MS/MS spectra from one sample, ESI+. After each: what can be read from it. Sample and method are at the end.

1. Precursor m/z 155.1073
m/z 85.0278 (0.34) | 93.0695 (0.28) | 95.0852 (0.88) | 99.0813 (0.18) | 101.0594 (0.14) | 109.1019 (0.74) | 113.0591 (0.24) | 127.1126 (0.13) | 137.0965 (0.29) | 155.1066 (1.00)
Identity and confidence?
The ion is C9H15O2+. RT 3.2 min.
Peaks: m/z 85.0278 C4H5O2+ (loss of C5H10) | m/z 93.0695 C7H9+ (loss of C2H6O2) | m/z 95.0852 C7H11+ (loss of C2H4O2) | m/z 99.0813 C6H11O+ (loss of C3H4O) | m/z 101.0594 C5H9O2+ (loss of C4H6) | m/z 109.1019 C8H13+ (loss of CH2O2) | m/z 113.0591 C6H9O2+ (loss of C3H6) | m/z 127.1126 C8H15O+ (loss of CO) | m/z 137.0965 C9H13O+ (loss of H2O) | m/z 155.1066 precursor

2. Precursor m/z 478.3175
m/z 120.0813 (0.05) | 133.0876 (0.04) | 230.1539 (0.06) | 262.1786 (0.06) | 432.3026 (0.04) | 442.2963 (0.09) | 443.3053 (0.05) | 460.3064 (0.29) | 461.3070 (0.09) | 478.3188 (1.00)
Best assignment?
The ion is C27H44NO6+. RT 3.3 min.
Peaks: m/z 120.0813 C8H10N+ | m/z 230.1539 C15H20NO+ | m/z 442.2963 C27H40NO4+ (loss of 2 H2O) | m/z 443.3053 C27H41NO4+• | m/z 460.3064 C27H42NO5+ (loss of H2O) | m/z 478.3188 precursor
Structure candidates for C27H43NO6 [M+H]+, most likely first: Pingbeimine C, CC1CCC2N(C1)CC1C(C(O)CC3(O)C1CC1C3C(O)C(=O)C3CC(O)CCC31C)C2(C)O, p=20% | CC(C)(O)CCC(O)C(C)(O)C1CC=C2C3=CC(=NO)C4CC(O)C(O)CC4(C)C3CCC21C, p=9% | none of these, p=71%

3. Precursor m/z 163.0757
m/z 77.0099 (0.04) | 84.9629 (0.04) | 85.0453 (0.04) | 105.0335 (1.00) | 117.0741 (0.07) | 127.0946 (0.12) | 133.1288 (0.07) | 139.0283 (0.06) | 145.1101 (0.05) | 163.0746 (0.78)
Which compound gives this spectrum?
The ion is C10H11O2+. May be an in-source fragment. RT 3.5 min.
Peaks: m/z 105.0335 C7H5O+ (loss of C3H6O) | m/z 163.0746 precursor

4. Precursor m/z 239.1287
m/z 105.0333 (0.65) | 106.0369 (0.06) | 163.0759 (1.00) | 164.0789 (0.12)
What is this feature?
C13H19O4+; most likely C13H18O4 as [M+H]+. No structure assigned. Class: Benzene and substituted derivatives. RT 3.5 min.
Peaks: m/z 105.0333 C7H5O+ | m/z 163.0759 C10H11O2+ (loss of C3H8O2)
Structure candidates for C13H18O4 [M+H]+, most likely first: 1-(2-hydroxypropoxy)propan-2-yl benzoate, CC(O)COCC(C)OC(=O)c1ccccc1, p=30% | 3-(3-hydroxypropoxy)propyl benzoate, O=C(OCCCOCCCO)c1ccccc1, p=12% | 2-(2-hydroxypropoxy)propyl benzoate, CC(O)COC(C)COC(=O)c1ccccc1, p=6% | 1-(1-hydroxypropan-2-yloxy)propan-2-yl benzoate, CC(CO)OCC(C)OC(=O)c1ccccc1, p=6% | 2-(1-hydroxypropan-2-yloxy)propyl benzoate, CC(CO)OC(C)COC(=O)c1ccccc1, p=3% | none of these, p=43%

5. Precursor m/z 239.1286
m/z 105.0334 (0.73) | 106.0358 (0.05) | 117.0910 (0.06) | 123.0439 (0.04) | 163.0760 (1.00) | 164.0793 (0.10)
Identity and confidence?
C13H19O4+; most likely C13H18O4 as [M+H]+. No structure assigned. Class: Benzene and substituted derivatives. RT 3.5 min.
Peaks: m/z 105.0334 C7H5O+ | m/z 117.0910 C6H13O2+ | m/z 163.0760 C10H11O2+ (loss of C3H8O2)
Structure candidates for C13H18O4 [M+H]+, most likely first: 1-(2-hydroxypropoxy)propan-2-yl benzoate, CC(O)COCC(C)OC(=O)c1ccccc1, p=30% | 3-(3-hydroxypropoxy)propyl benzoate, O=C(OCCCOCCCO)c1ccccc1, p=12% | 2-(2-hydroxypropoxy)propyl benzoate, CC(O)COC(C)COC(=O)c1ccccc1, p=6% | 1-(1-hydroxypropan-2-yloxy)propan-2-yl benzoate, CC(CO)OCC(C)OC(=O)c1ccccc1, p=6% | 2-(1-hydroxypropan-2-yloxy)propyl benzoate, CC(CO)OC(C)COC(=O)c1ccccc1, p=3% | none of these, p=43%

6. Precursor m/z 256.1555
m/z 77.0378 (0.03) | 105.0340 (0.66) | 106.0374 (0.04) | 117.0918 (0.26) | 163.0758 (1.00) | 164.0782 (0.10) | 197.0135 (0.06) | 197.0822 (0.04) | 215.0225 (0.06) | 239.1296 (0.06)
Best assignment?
C13H22NO4+; most likely C13H18O4 as [M+NH4]+. No structure assigned. Class: Benzene and substituted derivatives. RT 3.6 min.
Peaks: m/z 105.0340 C7H5O+ | m/z 117.0918 C6H13O2+ | m/z 163.0758 C10H11O2+ (loss of C3H11NO2) | m/z 197.0822 C10H13O4+ (loss of C3H9N)
Structure candidates for C13H18O4 [M+NH4]+, most likely first: 1-(2-hydroxypropoxy)propan-2-yl benzoate, CC(O)COCC(C)OC(=O)c1ccccc1, p=28% | 1-(1-hydroxypropan-2-yloxy)propan-2-yl benzoate, CC(CO)OCC(C)OC(=O)c1ccccc1, p=9% | 2-(2-hydroxypropoxy)propyl benzoate, CC(O)COC(C)COC(=O)c1ccccc1, p=7% | 2-(1-hydroxypropan-2-yloxy)propyl benzoate, CC(CO)OC(C)COC(=O)c1ccccc1, p=3% | none of these, p=53%

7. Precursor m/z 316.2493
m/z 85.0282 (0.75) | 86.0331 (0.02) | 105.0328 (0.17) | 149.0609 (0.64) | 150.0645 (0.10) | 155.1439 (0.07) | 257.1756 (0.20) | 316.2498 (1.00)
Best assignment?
Level 3: CAR 10:0 | C17H33NO4 | [M+H]+. RT 3.6 min.
Peaks: m/z 85.0282 C4H5O2+ | m/z 105.0328 C7H5O+ | m/z 149.0609 C9H9O2+ | m/z 155.1439 C10H19O+ | m/z 257.1756 C14H25O4+ (loss of C3H9N) | m/z 316.2498 precursor

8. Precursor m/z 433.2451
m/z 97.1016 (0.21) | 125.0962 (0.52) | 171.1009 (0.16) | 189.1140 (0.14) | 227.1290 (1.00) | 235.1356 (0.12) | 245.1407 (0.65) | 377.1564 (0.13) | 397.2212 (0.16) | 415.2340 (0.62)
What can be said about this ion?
Ion formula probably C21H37O9+. RT 3.6 min.
Peaks: m/z 97.1016 C7H13+ | m/z 125.0962 C8H13O+ | m/z 171.1009 C9H15O3+ | m/z 227.1290 C12H19O4+ | m/z 397.2212 C21H33O7+ (loss of 2 H2O) | m/z 415.2340 C21H35O8+ (loss of H2O)

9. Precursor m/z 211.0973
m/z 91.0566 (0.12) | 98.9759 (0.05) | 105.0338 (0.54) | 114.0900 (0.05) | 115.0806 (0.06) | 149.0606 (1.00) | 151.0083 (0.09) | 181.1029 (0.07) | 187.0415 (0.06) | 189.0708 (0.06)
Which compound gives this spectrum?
C11H15O4+; most likely C11H14O4 as [M+H]+. No structure assigned. Class: Benzene and substituted derivatives. RT 3.7 min.
Peaks: m/z 105.0338 C7H5O+ | m/z 149.0606 C9H9O2+ (loss of C2H6O2)
Structure candidates for C11H14O4 [M+H]+, most likely first: 2-(2-Hydroxyethoxy)ethyl benzoate, O=C(OCCOCCO)c1ccccc1, p=38% | 2-(methoxymethoxy)ethyl benzoate, COCOCCOC(=O)c1ccccc1, p=22% | none of these, p=40%

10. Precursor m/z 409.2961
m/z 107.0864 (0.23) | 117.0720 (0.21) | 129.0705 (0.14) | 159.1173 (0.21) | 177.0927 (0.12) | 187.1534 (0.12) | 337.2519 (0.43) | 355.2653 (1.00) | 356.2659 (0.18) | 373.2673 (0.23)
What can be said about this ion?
The ion is C24H41O5+. Class: Steroids and steroid derivatives. RT 3.8 min.
Peaks: m/z 107.0864 C8H11+ | m/z 129.0705 C10H9+ | m/z 159.1173 C12H15+ | m/z 337.2519 C24H33O+ (loss of H8O4) | m/z 355.2653 C24H35O2+ (loss of 3 H2O)
Structure candidates for C24H40O5 [M+H]+, most likely first: Muricholic acid, CC(CCC(=O)O)C1CCC2C3C(O)C(O)C4CC(O)CCC4(C)C3CCC12C, p=7% | cholic acid, CC(CCC(=O)O)C1CCC2C3C(O)CC4CC(O)CCC4(C)C3CC(O)C12C, p=5% | 3alpha,12alpha,16alpha-Trihydroxy-5beta-cholan-24-oic Acid, CC(CCC(=O)O)C1C(O)CC2C3CCC4CC(O)CCC4(C)C3CC(O)C21C, p=3% | none of these, p=85%

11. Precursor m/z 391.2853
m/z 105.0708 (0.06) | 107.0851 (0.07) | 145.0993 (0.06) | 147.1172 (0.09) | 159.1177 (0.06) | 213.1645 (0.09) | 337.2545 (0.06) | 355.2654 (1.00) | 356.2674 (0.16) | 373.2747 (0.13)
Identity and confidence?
The ion is C24H39O4+. Class: Steroids and steroid derivatives. RT 3.9 min.
Peaks: m/z 105.0708 C8H9+ | m/z 107.0851 C8H11+ | m/z 147.1172 C11H15+ | m/z 159.1177 C12H15+ | m/z 213.1645 C16H21+ | m/z 337.2545 C24H33O+ (loss of 3 H2O) | m/z 355.2654 C24H35O2+ (loss of 2 H2O) | m/z 373.2747 C24H37O3+ (loss of H2O)

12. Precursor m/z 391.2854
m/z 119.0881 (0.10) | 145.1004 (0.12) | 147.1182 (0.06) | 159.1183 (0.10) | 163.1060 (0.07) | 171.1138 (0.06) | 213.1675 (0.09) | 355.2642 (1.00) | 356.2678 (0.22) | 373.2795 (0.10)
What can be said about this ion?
The ion is C24H39O4+. Class: Steroids and steroid derivatives. RT 3.9 min.
Peaks: m/z 355.2642 C24H35O2+ (loss of 2 H2O)
Structure candidates for C24H38O4 [M+H]+, most likely first: 3a,7k-chenodeoxy-cholic-acid, CC(CCC(=O)O)C1CCC2C3C(=O)CC4CC(O)CCC4(C)C3CCC12C, p=4% | 7alpha-hydroxy-3-oxo-5beta-cholan-24-oate, CC(CCC(=O)O)C1CCC2C3C(O)CC4CC(=O)CCC4(C)C3CCC12C, p=4% | 12alpha-hydroxy-3-oxo-5beta-cholan-24-oate, CC(CCC(=O)O)C1CCC2C3CCC4CC(=O)CCC4(C)C3CC(O)C12C, p=3% | none of these, p=89%

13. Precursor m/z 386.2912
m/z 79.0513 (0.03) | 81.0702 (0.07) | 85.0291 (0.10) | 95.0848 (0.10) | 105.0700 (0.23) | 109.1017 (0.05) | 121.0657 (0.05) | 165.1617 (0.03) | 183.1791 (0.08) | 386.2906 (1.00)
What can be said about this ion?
The ion is C21H40NO5+. RT 4.0 min.
Peaks: m/z 81.0702 C6H9+ | m/z 85.0291 C4H5O2+ | m/z 95.0848 C7H11+ | m/z 105.0700 C8H9+ | m/z 109.1017 C8H13+ | m/z 121.0657 C8H9O+ | m/z 386.2906 precursor
Structure candidates for C21H36O5 [M+NH4]+, most likely first: Carboprost, CCCCCC(C)(O)C=CC1C(O)CC(O)C1CC=CCCCC(=O)O, p=17% | none of these, p=83%

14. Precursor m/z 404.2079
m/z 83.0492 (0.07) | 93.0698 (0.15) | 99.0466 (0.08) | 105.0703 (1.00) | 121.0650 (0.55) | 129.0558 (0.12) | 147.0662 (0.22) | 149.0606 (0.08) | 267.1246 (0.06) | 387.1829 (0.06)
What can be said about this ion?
C22H30NO6+; most likely C22H26O6 as [M+NH4]+. No structure assigned. RT 4.0 min.
Peaks: m/z 83.0492 C5H7O+ | m/z 93.0698 C7H9+ | m/z 105.0703 C8H9+ | m/z 121.0650 C8H9O+ | m/z 129.0558 C6H9O3+ | m/z 147.0662 C6H11O4+ | m/z 149.0606 C9H9O2+ | m/z 267.1246 C14H19O5+ | m/z 387.1829 C22H27O6+ (loss of NH3)
Structure candidates for C22H26O6 [M+NH4]+, most likely first: Cc1ccc(C2OC3COC(c4ccc(C)cc4)OC3C(C(O)CO)O2)cc1, p=46% | Cc1ccc(C2OCC(C(O)C(O)C3COC(c4ccc(C)cc4)O3)O2)cc1, p=8% | Cc1ccccc1C1OC2COC(c3ccccc3C)OC2C(C(O)CO)O1, p=5% | Cc1ccc(C2OCC(C3OC(c4ccc(C)cc4)OC3C(O)CO)O2)cc1, p=5% | none of these, p=36%

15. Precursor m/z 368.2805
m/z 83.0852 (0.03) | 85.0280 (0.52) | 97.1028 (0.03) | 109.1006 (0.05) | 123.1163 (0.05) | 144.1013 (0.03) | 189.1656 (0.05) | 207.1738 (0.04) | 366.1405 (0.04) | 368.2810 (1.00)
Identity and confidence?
The ion is C21H38NO4+. Class: Fatty Acyls. RT 4.1 min.
Peaks: m/z 83.0852 C6H11+ | m/z 85.0280 C4H5O2+ | m/z 109.1006 C8H13+ | m/z 123.1163 C9H15+ | m/z 144.1013 C7H14NO2+ | m/z 207.1738 C14H23O+ | m/z 368.2810 precursor

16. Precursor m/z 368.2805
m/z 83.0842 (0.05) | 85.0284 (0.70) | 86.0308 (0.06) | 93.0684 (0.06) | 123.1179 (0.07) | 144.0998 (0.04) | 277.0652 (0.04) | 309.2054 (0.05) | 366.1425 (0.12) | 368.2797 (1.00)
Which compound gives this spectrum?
The ion is C21H38NO4+. Class: Fatty Acyls. RT 4.1 min.
Peaks: m/z 85.0284 C4H5O2+ | m/z 123.1179 C9H15+ | m/z 309.2054 C18H29O4+ (loss of C3H9N) | m/z 368.2797 precursor

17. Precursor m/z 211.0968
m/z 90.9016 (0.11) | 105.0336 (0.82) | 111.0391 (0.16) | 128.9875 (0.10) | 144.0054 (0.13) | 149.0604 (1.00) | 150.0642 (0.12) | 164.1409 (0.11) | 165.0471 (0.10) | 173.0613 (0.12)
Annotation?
C11H15O4+; most likely C11H14O4 as [M+H]+. No structure assigned. RT 4.4 min.
Peaks: m/z 105.0336 C7H5O+ | m/z 149.0604 C9H9O2+ (loss of C2H6O2)
Structure candidates for C11H14O4 [M+H]+, most likely first: 2-(2-Hydroxyethoxy)ethyl benzoate, O=C(OCCOCCO)c1ccccc1, p=43% | 2-(methoxymethoxy)ethyl benzoate, COCOCCOC(=O)c1ccccc1, p=32% | none of these, p=25%

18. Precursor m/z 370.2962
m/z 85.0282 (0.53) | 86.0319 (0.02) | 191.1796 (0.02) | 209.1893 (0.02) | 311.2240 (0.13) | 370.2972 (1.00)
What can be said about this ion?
Lipid: CAR 14:1 (C21H39NO4, [M+H]+). RT 4.4 min.
Peaks: m/z 85.0282 C4H5O2+ | m/z 209.1893 C14H25O+ | m/z 370.2972 precursor

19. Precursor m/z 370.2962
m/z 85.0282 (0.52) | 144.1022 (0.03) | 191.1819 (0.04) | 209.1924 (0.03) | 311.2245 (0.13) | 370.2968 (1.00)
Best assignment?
[M+H]+ of CAR 14:1, C21H39NO4 (rule-based lipid annotation). Double-bond position and branching are not determined. RT 4.5 min.
Peaks: m/z 85.0282 C4H5O2+ | m/z 144.1022 C7H14NO2+ | m/z 370.2968 precursor

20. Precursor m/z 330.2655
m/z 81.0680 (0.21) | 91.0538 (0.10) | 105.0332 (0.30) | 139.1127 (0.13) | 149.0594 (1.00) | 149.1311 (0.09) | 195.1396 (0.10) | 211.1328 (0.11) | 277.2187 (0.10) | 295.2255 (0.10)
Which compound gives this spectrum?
The ion is C18H36NO4+. RT 4.5 min.
Peaks: m/z 91.0538 C7H7+ | m/z 105.0332 C7H5O+ | m/z 139.1127 C9H15O+ | m/z 149.0594 C9H9O2+

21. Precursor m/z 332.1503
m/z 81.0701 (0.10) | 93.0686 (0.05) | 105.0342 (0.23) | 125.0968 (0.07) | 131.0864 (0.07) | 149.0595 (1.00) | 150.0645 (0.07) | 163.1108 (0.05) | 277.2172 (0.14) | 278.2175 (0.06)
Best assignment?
The ion is C18H22NO5+. RT 4.6 min.
Peaks: m/z 81.0701 C6H9+ | m/z 105.0342 C7H5O+ | m/z 125.0968 C8H13O+ | m/z 131.0864 C10H11+ | m/z 149.0595 C9H9O2+

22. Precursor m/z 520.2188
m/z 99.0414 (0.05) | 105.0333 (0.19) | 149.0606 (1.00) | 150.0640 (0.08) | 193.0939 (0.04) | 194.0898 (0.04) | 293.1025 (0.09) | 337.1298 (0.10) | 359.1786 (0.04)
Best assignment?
C26H34NO10+; most likely C26H30O10 as [M+NH4]+. No structure assigned. Class: Benzene and substituted derivatives. RT 4.9 min.
Peaks: m/z 105.0333 C7H5O+ | m/z 149.0606 C9H9O2+ | m/z 293.1025 C15H17O6+ | m/z 337.1298 C17H21O7+
Structure candidates for C26H30O10 [M+NH4]+, most likely first: O=C(CCC(=O)OCCOCCOC(=O)c1ccccc1)OCCOCCOC(=O)c1ccccc1 (in silico), p=23% | none of these, p=77%

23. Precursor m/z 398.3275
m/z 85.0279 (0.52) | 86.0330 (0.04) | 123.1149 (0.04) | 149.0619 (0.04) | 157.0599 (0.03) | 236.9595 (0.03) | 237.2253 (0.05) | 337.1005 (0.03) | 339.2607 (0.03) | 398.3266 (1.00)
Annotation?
The ion is C23H44NO4+. Class: Fatty Acyls. RT 4.9 min.
Peaks: m/z 85.0279 C4H5O2+ | m/z 398.3266 precursor

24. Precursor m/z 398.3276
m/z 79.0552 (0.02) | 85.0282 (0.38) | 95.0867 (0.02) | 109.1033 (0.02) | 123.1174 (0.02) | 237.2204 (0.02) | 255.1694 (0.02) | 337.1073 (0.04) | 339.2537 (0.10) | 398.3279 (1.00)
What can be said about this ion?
[M+H]+ of CAR 16:1, C23H43NO4 (rule-based lipid annotation). The chain is known only by its carbons and double bonds. RT 4.9 min.
Peaks: m/z 79.0552 C6H7+ | m/z 85.0282 C4H5O2+ | m/z 123.1174 C9H15+ | m/z 237.2204 C16H29O+ | m/z 339.2537 C20H35O4+ (loss of C3H9N)

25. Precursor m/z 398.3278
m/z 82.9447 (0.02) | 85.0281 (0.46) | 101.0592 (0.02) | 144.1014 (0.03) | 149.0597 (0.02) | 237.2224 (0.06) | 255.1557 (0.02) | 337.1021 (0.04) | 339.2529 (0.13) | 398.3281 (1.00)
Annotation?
Lipid: CAR 16:1 (C23H43NO4, [M+H]+). RT 5.0 min.
Peaks: m/z 85.0281 C4H5O2+ | m/z 101.0592 C5H9O2+ | m/z 144.1014 C7H14NO2+ | m/z 237.2224 C16H29O+ | m/z 339.2529 C20H35O4+ (loss of C3H9N) | m/z 398.3281 precursor

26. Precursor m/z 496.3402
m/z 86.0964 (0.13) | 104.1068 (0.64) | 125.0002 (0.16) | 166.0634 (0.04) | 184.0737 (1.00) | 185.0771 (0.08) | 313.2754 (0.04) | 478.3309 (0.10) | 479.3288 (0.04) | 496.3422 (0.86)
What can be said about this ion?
[M+H]+ of LPC 16:0, C24H50NO7P (rule-based lipid annotation). The spectrum gives chain length, not branching or attachment site. RT 5.2 min.
Peaks: m/z 86.0964 C5H12N+ | m/z 104.1068 C5H14NO+ | m/z 125.0002 C2H6O4P+ | m/z 184.0737 C5H15NO4P+ | m/z 478.3309 C24H49NO6P+ (loss of H2O) | m/z 496.3422 precursor

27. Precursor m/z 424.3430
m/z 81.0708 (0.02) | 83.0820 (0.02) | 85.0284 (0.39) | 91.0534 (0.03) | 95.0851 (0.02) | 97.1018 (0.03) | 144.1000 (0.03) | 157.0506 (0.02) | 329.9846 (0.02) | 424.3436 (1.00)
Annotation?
The ion is C25H46NO4+. Class: Fatty Acyls. RT 5.2 min.
Peaks: m/z 81.0708 C6H9+ | m/z 85.0284 C4H5O2+ | m/z 91.0534 C7H7+ | m/z 95.0851 C7H11+ | m/z 97.1018 C7H13+ | m/z 157.0506 C7H9O4+ | m/z 424.3436 precursor

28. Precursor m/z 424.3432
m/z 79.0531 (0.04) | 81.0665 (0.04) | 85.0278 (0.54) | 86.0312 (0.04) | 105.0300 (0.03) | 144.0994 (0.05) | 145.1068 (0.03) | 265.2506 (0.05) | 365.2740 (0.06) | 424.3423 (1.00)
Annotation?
The ion is C25H46NO4+. Class: Fatty Acyls. RT 5.2 min.
Peaks: m/z 85.0278 C4H5O2+ | m/z 424.3423 precursor

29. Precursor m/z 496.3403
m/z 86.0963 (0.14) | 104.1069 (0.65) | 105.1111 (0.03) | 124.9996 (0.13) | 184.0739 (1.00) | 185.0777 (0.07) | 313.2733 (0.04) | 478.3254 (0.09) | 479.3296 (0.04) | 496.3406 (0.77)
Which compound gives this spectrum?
LPC 16:0, C24H50NO7P, [M+H]+; lysophosphatidylcholine by its class-specific fragments. RT 5.2 min.
Peaks: m/z 86.0963 C5H12N+ | m/z 104.1069 C5H14NO+ | m/z 124.9996 C2H6O4P+ | m/z 184.0739 C5H15NO4P+ | m/z 496.3406 precursor

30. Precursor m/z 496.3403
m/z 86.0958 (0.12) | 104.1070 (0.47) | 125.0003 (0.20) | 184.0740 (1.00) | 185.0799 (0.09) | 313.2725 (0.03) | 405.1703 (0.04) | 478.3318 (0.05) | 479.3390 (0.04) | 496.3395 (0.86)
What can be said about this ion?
Level 3: LPC 16:0 | C24H50NO7P | [M+H]+. RT 5.2 min.
Peaks: m/z 86.0958 C5H12N+ | m/z 104.1070 C5H14NO+ | m/z 125.0003 C2H6O4P+ | m/z 184.0740 C5H15NO4P+ | m/z 478.3318 C24H49NO6P+ (loss of H2O) | m/z 496.3395 precursor

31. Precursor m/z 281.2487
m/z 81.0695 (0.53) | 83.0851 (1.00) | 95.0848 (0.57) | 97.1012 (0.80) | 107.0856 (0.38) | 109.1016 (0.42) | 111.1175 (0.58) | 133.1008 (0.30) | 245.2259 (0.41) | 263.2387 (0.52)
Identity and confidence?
C18H33O2+; most likely C18H32O2 as [M+H]+. No structure assigned. Class: Fatty Acyls. RT 5.5 min.
Peaks: m/z 81.0695 C6H9+ | m/z 83.0851 C6H11+ | m/z 95.0848 C7H11+ | m/z 97.1012 C7H13+ | m/z 107.0856 C8H11+ | m/z 109.1016 C8H13+ | m/z 111.1175 C8H15+ | m/z 133.1008 C10H13+ | m/z 245.2259 C18H29+ (loss of 2 H2O) | m/z 263.2387 C18H31O+ (loss of H2O)

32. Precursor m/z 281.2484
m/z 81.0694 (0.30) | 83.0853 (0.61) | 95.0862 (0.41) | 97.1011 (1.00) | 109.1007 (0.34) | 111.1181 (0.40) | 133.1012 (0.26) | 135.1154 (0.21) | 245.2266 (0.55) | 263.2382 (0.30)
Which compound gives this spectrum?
The ion is C18H33O2+. Class: Fatty Acyls. RT 5.5 min.
Peaks: m/z 81.0694 C6H9+ | m/z 83.0853 C6H11+ | m/z 95.0862 C7H11+ | m/z 97.1011 C7H13+ | m/z 109.1007 C8H13+ | m/z 133.1012 C10H13+ | m/z 245.2266 C18H29+ (loss of 2 H2O) | m/z 263.2382 C18H31O+ (loss of H2O)

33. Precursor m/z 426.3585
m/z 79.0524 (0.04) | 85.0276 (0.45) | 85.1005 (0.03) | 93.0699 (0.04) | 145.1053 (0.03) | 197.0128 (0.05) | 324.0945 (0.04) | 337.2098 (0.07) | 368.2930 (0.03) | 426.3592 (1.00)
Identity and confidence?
The ion is C25H48NO4+. Class: Fatty Acyls. RT 5.5 min.
Peaks: m/z 85.0276 C4H5O2+ | m/z 85.1005 C6H13+ | m/z 93.0699 C7H9+ | m/z 426.3592 precursor

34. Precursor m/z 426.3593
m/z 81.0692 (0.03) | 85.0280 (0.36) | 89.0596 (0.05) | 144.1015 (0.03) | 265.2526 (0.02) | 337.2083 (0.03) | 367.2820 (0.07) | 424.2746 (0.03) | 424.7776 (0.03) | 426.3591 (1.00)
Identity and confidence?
Lipid: CAR 18:1 (C25H47NO4, [M+H]+). RT 5.6 min.
Peaks: m/z 81.0692 C6H9+ | m/z 85.0280 C4H5O2+ | m/z 144.1015 C7H14NO2+ | m/z 265.2526 C18H33O+ | m/z 426.3591 precursor

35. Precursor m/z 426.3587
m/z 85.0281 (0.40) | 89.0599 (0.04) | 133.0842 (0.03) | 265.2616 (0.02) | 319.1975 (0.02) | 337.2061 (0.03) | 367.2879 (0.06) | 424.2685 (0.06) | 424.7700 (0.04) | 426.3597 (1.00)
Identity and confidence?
Lipid: CAR 18:1 (C25H47NO4, [M+H]+). Double-bond position and branching are not determined. RT 5.6 min.
Peaks: m/z 85.0281 C4H5O2+ | m/z 426.3597 precursor

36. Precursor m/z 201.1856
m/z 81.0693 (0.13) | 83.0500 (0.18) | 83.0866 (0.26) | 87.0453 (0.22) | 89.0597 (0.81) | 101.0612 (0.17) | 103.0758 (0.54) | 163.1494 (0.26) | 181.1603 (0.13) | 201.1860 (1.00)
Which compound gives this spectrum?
The ion is C12H25O2+. RT 5.6 min.
Peaks: m/z 81.0693 C6H9+ | m/z 83.0500 C5H7O+ | m/z 83.0866 C6H11+ | m/z 103.0758 C5H11O2+ (loss of C7H14) | m/z 201.1860 precursor

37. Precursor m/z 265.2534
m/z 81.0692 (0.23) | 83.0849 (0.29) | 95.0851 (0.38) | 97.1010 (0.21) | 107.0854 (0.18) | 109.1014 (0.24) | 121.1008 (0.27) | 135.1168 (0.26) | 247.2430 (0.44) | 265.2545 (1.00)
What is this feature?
The ion is C18H33O+. Class: Fatty Acyls. RT 5.9 min.
Peaks: m/z 81.0692 C6H9+ | m/z 83.0849 C6H11+ | m/z 95.0851 C7H11+ | m/z 97.1010 C7H13+ | m/z 107.0854 C8H11+ | m/z 109.1014 C8H13+ | m/z 121.1008 C9H13+ | m/z 135.1168 C10H15+ | m/z 247.2430 C18H31+ (loss of H2O) | m/z 265.2545 precursor

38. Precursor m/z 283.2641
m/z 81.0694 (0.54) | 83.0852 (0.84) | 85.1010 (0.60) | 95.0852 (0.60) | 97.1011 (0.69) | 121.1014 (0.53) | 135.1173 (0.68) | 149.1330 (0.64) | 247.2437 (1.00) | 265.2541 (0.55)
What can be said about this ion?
The ion is C18H35O2+. RT 5.9 min.
Peaks: m/z 81.0694 C6H9+ | m/z 83.0852 C6H11+ | m/z 85.1010 C6H13+ | m/z 95.0852 C7H11+ | m/z 97.1011 C7H13+ | m/z 121.1014 C9H13+ | m/z 135.1173 C10H15+ | m/z 149.1330 C11H17+ | m/z 247.2437 C18H31+ (loss of 2 H2O) | m/z 265.2541 C18H33O+ (loss of H2O)

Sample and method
Sample origin: Homo sapiens
Acquired on: maXis
Study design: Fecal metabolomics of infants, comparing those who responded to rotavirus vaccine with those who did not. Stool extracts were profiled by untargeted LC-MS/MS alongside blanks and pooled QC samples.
Clinical group: rotavirus vaccine responder
Cesarean delivery: No
Material: stool
Extract: 90% ethanol
Treatment: antibiotic use: <6 months
Project: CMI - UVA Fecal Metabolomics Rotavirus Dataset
Tags: CMI, GNPS, Fecal, Metabolomics
